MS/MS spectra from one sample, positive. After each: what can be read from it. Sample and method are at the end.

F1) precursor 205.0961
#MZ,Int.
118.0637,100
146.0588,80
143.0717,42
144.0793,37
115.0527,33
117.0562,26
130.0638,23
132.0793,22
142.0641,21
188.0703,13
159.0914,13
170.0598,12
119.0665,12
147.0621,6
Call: Putatively Tryptophan (C11H12N2O2, [M+H]+): NC(Cc1c[nH]c2ccccc12)C(=O)O. Class: Indoles and derivatives. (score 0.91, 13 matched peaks). RT = 1.7 min.
Peak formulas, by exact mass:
  188.0703 C11H10NO2+
  170.0598 C11H8NO+
  159.0914 C10H11N2+ tryptophan immonium
  146.0588 C9H8NO+
  144.0793 C10H10N+
  142.0641 C10H8N+
  132.0793 C9H10N+ (piece *Cc1c[nH]c2ccccc12)
  130.0638 C9H8N+ indolylmethyl (quinolinium)
  118.0637 C8H8N+ (piece *c1c[nH]c2ccccc12)
  115.0527 C9H7+

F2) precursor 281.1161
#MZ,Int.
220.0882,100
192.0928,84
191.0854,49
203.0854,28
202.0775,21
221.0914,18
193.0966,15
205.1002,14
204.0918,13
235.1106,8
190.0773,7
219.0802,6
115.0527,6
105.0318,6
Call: [M+H]+ of xenofuranone (C18H16O3); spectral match. COC1=C(c2ccccc2)C(Cc2ccccc2)OC1=O. RT = 1.7 min.
Peak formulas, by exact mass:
  235.1106 C17H15O+
  219.0802 C16H11O+
  205.1002 C16H13+
  203.0854 C16H11+
  191.0854 C15H11+
  115.0527 C9H7+
  105.0318 C7H5O+

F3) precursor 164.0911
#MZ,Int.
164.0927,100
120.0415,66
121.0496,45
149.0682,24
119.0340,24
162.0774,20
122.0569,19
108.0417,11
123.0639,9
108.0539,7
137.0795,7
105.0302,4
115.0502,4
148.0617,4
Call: Level 3: C7H9N5 | [M+H]+ | 6-dimethylaminopurine or isomer | CN(C)c1ncnc2nc[nH]c12. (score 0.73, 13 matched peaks). RT = 3.9 min.
Peak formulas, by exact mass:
  164.0927 C7H10N5+ (precursor)
  148.0617 C6H6N5+
  137.0795 C6H9N4+
  123.0639 C5H7N4+
  121.0496 C5H5N4+
  119.0340 C5H3N4+
  108.0539 C5H6N3+

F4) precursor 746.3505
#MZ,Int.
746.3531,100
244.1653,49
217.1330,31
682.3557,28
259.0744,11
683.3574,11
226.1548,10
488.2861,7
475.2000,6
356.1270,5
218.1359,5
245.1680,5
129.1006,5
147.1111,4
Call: Ion C35H52N7O9S+, likely [M+H]+ of C35H51N7O9S; structure open. Class: Polypeptides. RT = 4.1 min.
Peak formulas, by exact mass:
  746.3531 C35H52N7O9S+ (precursor)
  147.1111 C6H15N2O2+
Candidates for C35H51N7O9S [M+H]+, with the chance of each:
  CS(=O)CCC(NC(=O)C1CCC(=O)N1)C(=O)N1CCCC1C(=O)NC(Cc1ccccc1)C(=O)N1CCCC1C(=O)NC(CCCCN)C(=O)O (in silico) (0.20)
  something else (0.80)

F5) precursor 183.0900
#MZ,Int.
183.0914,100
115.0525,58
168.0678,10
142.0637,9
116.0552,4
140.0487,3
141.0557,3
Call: Harman, Cc1nccc2c1[nH]c1ccccc12; C12H10N2, [M+H]+. No standard was run. Class: Harmala alkaloids. RT = 4.1 min.
Peak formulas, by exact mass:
  183.0914 C12H11N2+ (precursor)
  142.0637 C10H8N+
  140.0487 C10H6N+
  115.0525 C9H7+
Candidates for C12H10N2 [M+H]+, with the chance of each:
  Harman, Cc1nccc2c1[nH]c1ccccc12 (0.93)
  something else (0.07)

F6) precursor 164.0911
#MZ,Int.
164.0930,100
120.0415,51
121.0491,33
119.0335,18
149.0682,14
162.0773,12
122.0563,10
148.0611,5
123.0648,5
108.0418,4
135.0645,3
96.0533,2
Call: Tentative: 6-dimethylaminopurine (C7H9N5, [M+H]+), c1(N(C)C)ncnc2nc[nH]c12, or a close isomer. RT = 4.3 min.
Peak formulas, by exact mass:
  164.0930 C7H10N5+ (precursor)
  148.0611 C6H6N5+
  135.0645 C6H7N4+
  123.0648 C5H7N4+
  121.0491 C5H5N4+
  119.0335 C5H3N4+
  96.0533 C4H6N3+

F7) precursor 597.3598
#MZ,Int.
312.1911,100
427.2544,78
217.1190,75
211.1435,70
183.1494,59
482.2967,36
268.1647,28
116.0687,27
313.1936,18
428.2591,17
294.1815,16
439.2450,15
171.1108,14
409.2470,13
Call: Ion C28H49N6O8+, likely [M+H]+ of C28H48N6O8; structure open. Class: Polypeptides. RT = 4.3 min.
Peak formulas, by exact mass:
  482.2967 C23H40N5O6+
  211.1435 C11H19N2O2+
  183.1494 C10H19N2O+
  171.1108 C8H15N2O2+
  116.0687 C5H10NO2+

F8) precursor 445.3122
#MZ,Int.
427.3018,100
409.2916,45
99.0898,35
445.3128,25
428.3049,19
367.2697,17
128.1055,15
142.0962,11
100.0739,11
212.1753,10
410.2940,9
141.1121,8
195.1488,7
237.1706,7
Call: Ion formula C20H41N6O5+; adduct and structure open. Another ion of the same compound would help confirm this. RT = 4.5 min.
Peak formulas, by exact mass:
  445.3128 C20H41N6O5+ (precursor)
  427.3018 C20H39N6O4+
  409.2916 C20H37N6O3+
  367.2697 C19H35N4O3+
  237.1706 C12H21N4O+
  195.1488 C11H19N2O+
  142.0962 C6H12N3O+
  141.1121 C6H13N4+
  128.1055 C7H14NO+
  100.0739 C5H10NO+
  99.0898 C5H11N2+

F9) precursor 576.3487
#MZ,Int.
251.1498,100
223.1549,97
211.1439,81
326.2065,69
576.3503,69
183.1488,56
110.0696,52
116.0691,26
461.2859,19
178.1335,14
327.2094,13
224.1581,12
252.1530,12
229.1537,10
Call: Ion C28H46N7O6+, likely [M+H]+ of C28H45N7O6; structure open. Class: Polypeptides. RT = 4.8 min.
Peak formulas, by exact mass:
  576.3503 C28H46N7O6+ (precursor)
  229.1537 C11H21N2O3+
  183.1488 C10H19N2O+
  116.0691 C5H10NO2+
  110.0696 C5H8N3+
Candidates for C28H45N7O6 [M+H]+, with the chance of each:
  CC(C)CC(NC(=O)C1CCCN1C(=O)C(CC(C)C)NC(=O)C(N)Cc1cnc[nH]1)C(=O)N1CCCC1C(=O)O (0.13)
  CCC(C)C(NC(=O)C1CCCN1C(=O)C(NC(=O)C(N)Cc1cnc[nH]1)C(C)CC)C(=O)N1CCCC1C(=O)O (in silico) (0.04)
  CCC(C)C(NC(=O)C(N)Cc1cnc[nH]1)C(=O)N1CCCC1C(=O)NC(CC(C)C)C(=O)N1CCCC1C(=O)O (in silico) (0.03)
  something else (0.80)

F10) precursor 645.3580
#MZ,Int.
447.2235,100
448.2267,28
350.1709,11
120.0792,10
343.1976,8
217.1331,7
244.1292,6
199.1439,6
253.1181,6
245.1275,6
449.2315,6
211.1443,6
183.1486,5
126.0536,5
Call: Ion C32H49N6O8+, likely [M+H]+ of C32H48N6O8; structure open. Class: Polypeptides. RT = 4.9 min.
Peak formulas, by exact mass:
  447.2235 C22H31N4O6+
  217.1331 C13H17N2O+
  199.1439 C10H19N2O2+
  183.1486 C10H19N2O+
  126.0536 C6H8NO2+
  120.0792 C8H10N+
Candidates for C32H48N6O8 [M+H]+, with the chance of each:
  CC(C)C(N)C(=O)NC(C(=O)N1CCCC1C(=O)N1CCCC1C(=O)NC(Cc1ccccc1)C(=O)NC(CO)C(=O)O)C(C)C (in silico) (0.09)
  CCC(N)C(=O)NC(C(=O)N1CCCC1C(=O)N1CCCC1C(=O)NC(Cc1ccccc1)C(=O)NC(CO)C(=O)O)C(C)CC (in silico) (0.05)
  something else (0.86)

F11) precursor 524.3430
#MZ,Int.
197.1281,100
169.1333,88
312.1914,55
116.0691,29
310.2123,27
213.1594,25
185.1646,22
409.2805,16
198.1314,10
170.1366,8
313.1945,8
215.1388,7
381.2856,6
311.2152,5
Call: Ion C26H46N5O6+, likely [M+H]+ of C26H45N5O6; structure open. RT = 4.9 min.
Peak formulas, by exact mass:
  312.1914 C15H26N3O4+
  310.2123 C16H28N3O3+
  197.1281 C10H17N2O2+
  185.1646 C10H21N2O+
  169.1333 C9H17N2O+
  116.0691 C5H10NO2+
Candidates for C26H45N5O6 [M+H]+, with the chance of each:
  CC(C)CC(NC(=O)C(N)C(C)C)C(=O)N1CCCC1C(=O)NC(C(=O)N1CCCC1C(=O)O)C(C)C (0.45)
  CCC(C)C(NC(=O)C(N)C(C)C)C(=O)N1CCCC1C(=O)NC(C(=O)N1CCCC1C(=O)O)C(C)C (in silico) (0.05)
  something else (0.50)

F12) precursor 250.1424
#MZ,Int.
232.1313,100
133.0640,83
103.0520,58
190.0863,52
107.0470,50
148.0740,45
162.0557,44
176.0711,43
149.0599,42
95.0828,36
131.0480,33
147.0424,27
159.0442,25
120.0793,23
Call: Ion formula C14H20NO3+; adduct and structure open. RT = 5.0 min.
Peak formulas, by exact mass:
  232.1313 C14H18NO2+
  190.0863 C11H12NO2+
  149.0599 C9H9O2+
  148.0740 C9H10NO+
  147.0424 C9H7O2+
  133.0640 C9H9O+
  131.0480 C9H7O+
  120.0793 C8H10N+
  107.0470 C7H7O+
  103.0520 C8H7+
  95.0828 C7H11+

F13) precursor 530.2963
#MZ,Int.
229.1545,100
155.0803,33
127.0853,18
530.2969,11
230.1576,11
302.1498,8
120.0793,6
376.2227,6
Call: Ion C27H40N5O6+, likely [M+H]+ of C27H39N5O6; structure open. Class: Polypeptides. RT = 5.5 min.
Peak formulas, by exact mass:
  530.2969 C27H40N5O6+ (precursor)
  302.1498 C16H20N3O3+
  155.0803 C7H11N2O2+
  127.0853 C6H11N2O+
  120.0793 C8H10N+
Candidates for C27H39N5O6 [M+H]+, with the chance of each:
  CCC(C)C(NC(=O)C1CCCN1C(=O)C(Cc1ccccc1)NC(=O)C1CCCN1C(=O)CN)C(=O)O (0.49)
  CC(C)CC(NC(=O)C1CCCN1C(=O)C(Cc1ccccc1)NC(=O)C1CCCN1C(=O)CN)C(=O)O (0.21)
  something else (0.30)

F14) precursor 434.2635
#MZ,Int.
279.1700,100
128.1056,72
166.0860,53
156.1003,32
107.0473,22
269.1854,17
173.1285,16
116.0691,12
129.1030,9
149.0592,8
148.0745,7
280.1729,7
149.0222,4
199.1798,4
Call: Ion C23H36N3O5+, likely [M+H]+ of C23H35N3O5; structure open. RT = 5.8 min.
Peak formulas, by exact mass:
  199.1798 C11H23N2O+
  173.1285 C8H17N2O2+
  166.0860 C9H12NO2+
  156.1003 C8H14NO2+
  149.0592 C9H9O2+
  149.0222 C8H5O3+
  148.0745 C9H10NO+
  128.1056 C7H14NO+
  116.0691 C5H10NO2+
  107.0473 C7H7O+
Candidates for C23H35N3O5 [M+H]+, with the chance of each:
  CC(=O)NC(CC(C)C)C(=O)NC(CC(C)C)C(=O)NC(C=O)Cc1ccc(O)cc1 (in silico) (0.13)
  something else (0.87)

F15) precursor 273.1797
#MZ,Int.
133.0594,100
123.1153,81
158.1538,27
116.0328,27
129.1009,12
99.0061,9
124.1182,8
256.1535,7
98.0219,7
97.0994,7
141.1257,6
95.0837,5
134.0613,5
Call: Ion C13H25N2O4+, likely [M+H]+ of C13H24N2O4; structure open. Class: Carboxylic acids and derivatives. RT = 6.5 min.
Peak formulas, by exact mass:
  256.1535 C13H22NO4+
  158.1538 C9H20NO+
  141.1257 C9H17O+
  133.0594 C4H9N2O3+
  123.1153 C9H15+
  116.0328 C4H6NO3+
  99.0061 C4H3O3+
  98.0219 C4H4NO2+
  97.0994 C7H13+
  95.0837 C7H11+
Candidates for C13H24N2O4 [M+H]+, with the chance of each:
  CC(C)CCCCCC(=O)NC(CC(N)=O)C(=O)O (in silico) (0.13)
  something else (0.87)

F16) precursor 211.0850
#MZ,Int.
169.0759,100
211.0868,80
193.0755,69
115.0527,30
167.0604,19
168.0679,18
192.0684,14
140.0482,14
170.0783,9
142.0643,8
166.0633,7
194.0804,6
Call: [M+H]+ of C13H10N2O. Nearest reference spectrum 1-acetyl beta carboline, CC(=O)c1nccc2c1[nH]c1ccccc12; the fit is partial, so an isomer is as likely. Class: Alkaloids and derivatives > Harmala alkaloids. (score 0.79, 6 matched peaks). RT = 7.1 min.
Peak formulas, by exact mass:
  211.0868 C13H11N2O+ (precursor)
  193.0755 C13H9N2+
  169.0759 C11H9N2+
  167.0604 C11H7N2+
  166.0633 C12H8N+

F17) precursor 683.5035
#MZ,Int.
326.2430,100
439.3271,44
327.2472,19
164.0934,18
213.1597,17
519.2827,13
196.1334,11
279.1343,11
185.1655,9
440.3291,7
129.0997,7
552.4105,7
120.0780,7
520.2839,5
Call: Ion C35H67N6O7+, likely [M+H]+ of C35H66N6O7; structure open. Class: Carboxylic acids and derivatives. RT = 7.1 min.
Peak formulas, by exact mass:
  439.3271 C23H43N4O4+
  196.1334 C11H18NO2+
  120.0780 C8H10N+
Candidates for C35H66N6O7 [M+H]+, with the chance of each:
  CNC(C(=O)NC(C(=O)N(C)C(C(=O)N(C)C(C(=O)N(C)C(C(=O)N(C)C(C(=O)O)C(C)C)C(C)C)C(C)C)C(C)C)C(C)C)C(C)C (in silico) (0.19)
  something else (0.81)

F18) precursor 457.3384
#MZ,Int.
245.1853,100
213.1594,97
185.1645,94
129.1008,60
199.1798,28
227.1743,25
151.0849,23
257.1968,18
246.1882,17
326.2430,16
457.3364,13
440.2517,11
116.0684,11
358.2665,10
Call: Ion C23H45N4O5+, likely [M+H]+ of C23H44N4O5; structure open. RT = 7.1 min.
Peak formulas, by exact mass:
  457.3364 C23H45N4O5+ (precursor)
  358.2665 C18H36N3O4+
  257.1968 C12H25N4O2+
  227.1743 C12H23N2O2+
  199.1798 C11H23N2O+
  185.1645 C10H21N2O+
  151.0849 C8H11N2O+
  116.0684 C5H10NO2+

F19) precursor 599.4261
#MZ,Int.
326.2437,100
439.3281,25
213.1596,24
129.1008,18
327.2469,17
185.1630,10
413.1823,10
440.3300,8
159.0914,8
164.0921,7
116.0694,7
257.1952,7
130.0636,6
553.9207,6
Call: Ion C33H55N6O4+, likely [M+H]+ of C33H54N6O4; structure open. Class: Carboxylic acids and derivatives. RT = 7.2 min.
Peak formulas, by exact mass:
  257.1952 C12H25N4O2+
  185.1630 C10H21N2O+
  164.0921 C7H10N5+
  159.0914 C10H11N2+
  130.0636 C9H8N+
  116.0694 C5H10NO2+
Candidates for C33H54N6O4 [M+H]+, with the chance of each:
  Rhabdopeptide I, CNC(C(=O)NC(C(=O)N(C)C(C(=O)N(C)C(C(=O)NCCc1c[nH]c2ccccc12)C(C)C)C(C)C)C(C)C)C(C)C (0.53)
  CC(C)C(N)C(=O)N(C)C(C(=O)N(C)C(C(=O)N(C)C(C(=O)NCCc1c[nH]c2ccccc12)C(C)C)C(C)C)C(C)C (in silico) (0.03)
  something else (0.44)

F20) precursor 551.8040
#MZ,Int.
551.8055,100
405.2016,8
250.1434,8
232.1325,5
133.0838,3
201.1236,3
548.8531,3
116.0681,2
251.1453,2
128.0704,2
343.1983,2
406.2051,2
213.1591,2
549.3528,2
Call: Not annotated. RT = 7.4 min

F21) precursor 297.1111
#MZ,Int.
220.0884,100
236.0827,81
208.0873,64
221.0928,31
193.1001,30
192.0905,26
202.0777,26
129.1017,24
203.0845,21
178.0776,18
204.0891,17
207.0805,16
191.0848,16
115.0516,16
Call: Precursor ion composition C18H17O4+; no structure assigned. RT = 7.7 min.
Peak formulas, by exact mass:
  207.0805 C15H11O+
  203.0845 C16H11+
  193.1001 C15H13+
  191.0848 C15H11+
  115.0516 C9H7+

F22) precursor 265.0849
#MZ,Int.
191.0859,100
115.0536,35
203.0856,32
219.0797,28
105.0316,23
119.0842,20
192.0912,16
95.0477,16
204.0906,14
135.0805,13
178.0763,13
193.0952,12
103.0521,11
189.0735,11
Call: Best ion formula, uncertain: C17H13O3+. RT = 8.8 min.
Peak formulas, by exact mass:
  219.0797 C16H11O+
  203.0856 C16H11+
  191.0859 C15H11+
  115.0536 C9H7+
  105.0316 C7H5O+
  103.0521 C8H7+
  95.0477 C6H7O+

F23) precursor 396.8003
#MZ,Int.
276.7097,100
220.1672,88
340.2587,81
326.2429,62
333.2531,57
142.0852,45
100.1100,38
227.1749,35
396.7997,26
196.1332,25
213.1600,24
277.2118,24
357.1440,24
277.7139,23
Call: No confident match or formula. RT = 9.6 min

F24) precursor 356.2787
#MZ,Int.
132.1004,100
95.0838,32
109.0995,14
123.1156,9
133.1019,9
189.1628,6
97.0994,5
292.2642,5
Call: Ion C20H38NO4+, likely [M+H]+ of C20H37NO4; structure open. Class: Carboxylic acids and derivatives. RT = 10.0 min.
Peak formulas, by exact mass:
  189.1628 C14H21+
  132.1004 C6H14NO2+
  123.1156 C9H15+
  109.0995 C8H13+
  97.0994 C7H13+
  95.0838 C7H11+

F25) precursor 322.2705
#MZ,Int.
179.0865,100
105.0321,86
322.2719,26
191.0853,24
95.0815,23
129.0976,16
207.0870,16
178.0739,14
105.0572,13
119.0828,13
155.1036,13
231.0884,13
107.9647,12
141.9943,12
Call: No annotation. RT = 10.2 min

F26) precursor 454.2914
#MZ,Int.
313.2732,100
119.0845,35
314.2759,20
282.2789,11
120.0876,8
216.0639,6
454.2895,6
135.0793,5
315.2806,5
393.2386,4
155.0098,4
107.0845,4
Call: Fragments are those of a lysophosphatidylethanolamine. Mass fits LPE 16:0, C21H44NO7P, as [M+H]+. RT = 10.4 min.
Peak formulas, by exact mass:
  454.2895 C21H45NO7P+ (precursor)
  393.2386 C19H38O6P+
  313.2732 C19H37O3+
  282.2789 C18H36NO+
  135.0793 C9H11O+
  119.0845 C9H11+
  107.0845 C8H11+

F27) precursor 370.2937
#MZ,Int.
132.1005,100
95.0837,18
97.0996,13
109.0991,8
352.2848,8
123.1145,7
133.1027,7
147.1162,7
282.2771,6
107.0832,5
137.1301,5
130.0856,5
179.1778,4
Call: Best ion formula, uncertain: C21H40NO4+. Class: Carboxylic acids and derivatives. RT = 10.5 min.
Peak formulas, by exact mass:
  352.2848 C21H38NO3+
  282.2771 C18H36NO+
  179.1778 C13H23+
  147.1162 C11H15+
  137.1301 C10H17+
  132.1005 C6H14NO2+
  130.0856 C6H12NO2+
  123.1145 C9H15+
  109.0991 C8H13+
  107.0832 C8H11+
  97.0996 C7H13+
  95.0837 C7H11+

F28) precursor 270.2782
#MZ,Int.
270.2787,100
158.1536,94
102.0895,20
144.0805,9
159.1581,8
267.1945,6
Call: Ion C17H36NO+, likely [M+H]+ of C17H35NO; structure open. RT = 11.2 min.
Peak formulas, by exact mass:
  270.2787 C17H36NO+ (precursor)
  158.1536 C9H20NO+
  102.0895 C5H12NO+
Candidates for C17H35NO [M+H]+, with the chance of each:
  N-octylnonanamide, CCCCCCCCNC(=O)CCCCCCCC (0.14)
  N-(2-ethylhexyl)-3,5,5-trimethylhexanamide, CCCCC(CC)CNC(=O)CC(C)CC(C)(C)C (0.09)
  7-methyl-N-octyloctanamide, CCCCCCCCNC(=O)CCCCCC(C)C (0.06)
  something else (0.71)

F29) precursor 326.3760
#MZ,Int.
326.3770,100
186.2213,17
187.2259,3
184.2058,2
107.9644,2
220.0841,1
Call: [M]+ of C22H48N: Didecyl-dimethylammonium, CCCCCCCCCC[N+](C)(C)CCCCCCCCCC, or an isomer much like it. Class: Organonitrogen compounds. RT = 11.7 min.
Peak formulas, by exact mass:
  326.3770 C22H48N+ (precursor)
  186.2213 C12H28N+
  184.2058 C12H26N+
Candidates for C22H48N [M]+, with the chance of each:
  Didecyl-dimethylammonium, CCCCCCCCCC[N+](C)(C)CCCCCCCCCC (0.95)
  something else (0.05)

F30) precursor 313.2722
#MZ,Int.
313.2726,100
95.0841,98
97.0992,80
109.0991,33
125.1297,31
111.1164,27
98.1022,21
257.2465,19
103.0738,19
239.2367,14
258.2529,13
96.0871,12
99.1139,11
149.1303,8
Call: Ion formula C19H37O3+; adduct and structure open. RT = 12.4 min.
Peak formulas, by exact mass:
  313.2726 C19H37O3+ (precursor)
  257.2465 C16H33O2+
  239.2367 C16H31O+
  149.1303 C11H17+
  125.1297 C9H17+
  111.1164 C8H15+
  109.0991 C8H13+
  103.0738 C5H11O2+
  97.0992 C7H13+
  95.0841 C7H11+

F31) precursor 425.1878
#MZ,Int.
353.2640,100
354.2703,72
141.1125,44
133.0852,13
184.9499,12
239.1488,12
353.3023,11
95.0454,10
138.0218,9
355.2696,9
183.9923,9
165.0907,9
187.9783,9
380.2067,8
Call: Not annotated. RT = 12.5 min

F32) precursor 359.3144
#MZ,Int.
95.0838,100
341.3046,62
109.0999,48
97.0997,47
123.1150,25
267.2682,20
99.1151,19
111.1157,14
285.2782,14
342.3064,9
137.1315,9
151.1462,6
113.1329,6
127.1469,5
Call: [M+H]+ of MG 18:0, C21H42O4. RT = 13.5 min.
Peak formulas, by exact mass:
  341.3046 C21H41O3+
  285.2782 C18H37O2+
  267.2682 C18H35O+
  151.1462 C11H19+
  137.1315 C10H17+
  127.1469 C9H19+
  123.1150 C9H15+
  113.1329 C8H17+
  111.1157 C8H15+
  109.0999 C8H13+
  99.1151 C7H15+
  97.0997 C7H13+
  95.0838 C7H11+

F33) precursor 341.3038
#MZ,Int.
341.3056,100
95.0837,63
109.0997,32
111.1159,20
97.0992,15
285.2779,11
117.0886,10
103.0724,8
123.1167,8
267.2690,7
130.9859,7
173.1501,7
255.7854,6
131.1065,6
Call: Ion formula C21H41O3+; adduct and structure open. RT = 13.5 min.
Peak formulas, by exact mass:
  341.3056 C21H41O3+ (precursor)
  285.2779 C18H37O2+
  173.1501 C10H21O2+
  131.1065 C7H15O2+
  123.1167 C9H15+
  117.0886 C6H13O2+
  111.1159 C8H15+
  109.0997 C8H13+
  97.0992 C7H13+
  95.0837 C7H11+

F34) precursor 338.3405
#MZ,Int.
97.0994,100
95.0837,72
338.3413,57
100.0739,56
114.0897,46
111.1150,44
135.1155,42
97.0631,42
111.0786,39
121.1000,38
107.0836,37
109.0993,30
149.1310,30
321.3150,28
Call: Ion formula C22H44NO+; adduct and structure open. RT = 14.3 min.
Peak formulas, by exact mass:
  338.3413 C22H44NO+ (precursor)
  321.3150 C22H41O+
  149.1310 C11H17+
  135.1155 C10H15+
  121.1000 C9H13+
  114.0897 C6H12NO+
  111.1150 C8H15+
  111.0786 C7H11O+
  109.0993 C8H13+
  107.0836 C8H11+
  100.0739 C5H10NO+
  97.0994 C7H13+
  97.0631 C6H9O+
  95.0837 C7H11+

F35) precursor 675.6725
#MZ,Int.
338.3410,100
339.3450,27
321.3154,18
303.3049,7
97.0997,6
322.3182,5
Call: Ion formula C44H87N2O2+; adduct and structure open. Class: Fatty Acyls. RT = 14.3 min.
Peak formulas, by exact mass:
  338.3410 C22H44NO+
  321.3154 C22H41O+
  303.3049 C22H39+
  97.0997 C7H13+

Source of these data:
Organism: Xenorhabdus
Instrument: impact
Preparation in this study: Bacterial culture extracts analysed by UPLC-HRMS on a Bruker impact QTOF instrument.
Dataset: Xenorhabdus Photorhabdus GoetheUni
